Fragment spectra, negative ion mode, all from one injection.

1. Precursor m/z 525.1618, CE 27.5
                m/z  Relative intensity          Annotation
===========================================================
           525.1615                 100 C24H29O13- precursor
           169.0143                  63           C7H5O5-
           125.0245                  48           C6H5O3-
           179.0714                  17         C10H11O3-
           313.0565                  16         C13H13O9-
           167.0715                  11          C9H11O3-
           107.0140                  10
           181.0509                   9           C9H9O4-
           149.0609                   8           C9H9O2-
           196.0742                   8        C10H12O4-•
           123.0087                   8
            71.0138                   7           C3H3O2-
           146.0375                   7          C9H6O2-•
            59.0139                   7           C2H3O2-
Assignment: Ion C24H29O13-, likely [M-H]- of C24H30O13; structure open.

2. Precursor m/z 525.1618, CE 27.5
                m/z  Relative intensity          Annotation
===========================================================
           525.1622                 100 C24H29O13- precursor
           169.0143                  20           C7H5O5-
           125.0245                  16           C6H5O3-
           123.0089                  14
           271.0462                   9         C11H11O8-
           211.0248                   8           C9H7O6-
           168.0066                   7          C7H4O5-•
           183.0300                   7           C8H7O5-
           315.1243                   7         C18H19O5-
            59.0139                   6           C2H3O2-
           151.0040                   6
           139.0038                   6
            71.0138                   5           C3H3O2-
           140.0118                   5          C6H4O4-•
Assignment: Ion C24H29O13-, likely [M-H]- of C24H30O13; structure open.

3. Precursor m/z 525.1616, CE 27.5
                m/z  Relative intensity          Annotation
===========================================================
           525.1618                 100 C24H29O13- precursor
           169.0143                  71           C7H5O5-
           125.0246                  63           C6H5O3-
           313.0566                  21         C13H13O9-
           123.0090                  13
           107.0138                  11
           196.0737                  10        C10H12O4-•
           137.0247                  10           C7H5O3-
           167.0715                   8          C9H11O3-
           124.0167                   8          C6H4O3-•
           168.0065                   7          C7H4O5-•
           151.0038                   7
           327.1242                   7 C19H19O5- (C5H10O8 lost)
           146.0376                   6
Assignment: Ion C24H29O13-, likely [M-H]- of C24H30O13; structure open.

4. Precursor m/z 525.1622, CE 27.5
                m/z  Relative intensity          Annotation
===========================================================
           197.0456                 100           C9H9O5-
           153.0559                  29           C8H9O3-
           153.0196                  16           C7H5O4-
           182.0223                  11          C8H6O5-•
           139.0039                   8
           137.0246                   8           C7H5O3-
           168.0429                   7
           123.0090                   7
           127.0039                   5           C5H3O4-
           154.0274                   5
           111.0089                   4           C5H3O3-
           169.0144                   4           C7H5O5-
           341.0876                   4 C15H17O9- (C9H12O4 lost)
           125.0245                   4
Assignment: Ion C24H29O13-, likely [M-H]- of C24H30O13; structure open.
Possible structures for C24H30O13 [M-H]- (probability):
COc1cc(C(=O)OCC2OC(Oc3cc(OC)c(OC)c(OC)c3)C(O)C(O)C2O)cc(OC)c1O (0.13)
COc1cc(C(=O)OCC2OC(Oc3c(OC)cc(CO)cc3OC)C(O)C(O)C2O)cc(OC)c1O (in silico) (0.11)
other (0.76)

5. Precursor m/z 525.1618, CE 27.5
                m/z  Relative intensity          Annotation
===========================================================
           525.1617                 100 C24H29O13- precursor
           169.0144                  21           C7H5O5-
           125.0246                  19           C6H5O3-
           123.0089                  15
           271.0463                  11         C11H11O8-
           211.0249                  10           C9H7O6-
           168.0067                   8          C7H4O5-•
            59.0139                   8           C2H3O2-
           151.0037                   7
           183.0302                   6           C8H7O5-
           139.0038                   6
           107.0140                   5
           140.0116                   5          C6H4O4-•
            71.0138                   5           C3H3O2-
Assignment: Ion C24H29O13-, likely [M-H]- of C24H30O13; structure open.

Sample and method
Species named by the depositors: Callistemon rigidus
Acquired on: Q Exactive
Title: Reference metabolome of Callistemon rigidus, several tissues, redundant spectra removed
